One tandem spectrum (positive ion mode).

{"spectrum_id": "S1", "selected_ion_mz": 357.1158, "charge_state": "1+", "mz_array": [143.0316, 241.0322, 296.1865, 299.1104, 357.1161], "intensity_array": [12, 100, 5, 7, 73], "assignment": ["C4H8NaO4+", "C8H10NaO7+ loss of C6H12O2", "", "C12H20NaO7+ loss of C2H2O2", "C14H22NaO9+ (precursor)"]}
Assignment: Ion C14H22NaO9+, likely [M+Na]+ of C14H22O9; structure open. Confidence 0.96. Retention 6.5 min.

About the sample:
Source given for the study: environmental samples
Acquired on: Q Exactive
Preparation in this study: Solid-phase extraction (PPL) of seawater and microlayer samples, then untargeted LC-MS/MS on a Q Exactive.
Run details: extract: solid-phase extraction (PPL); material: filter; setting: seaspray mesocosm
Study: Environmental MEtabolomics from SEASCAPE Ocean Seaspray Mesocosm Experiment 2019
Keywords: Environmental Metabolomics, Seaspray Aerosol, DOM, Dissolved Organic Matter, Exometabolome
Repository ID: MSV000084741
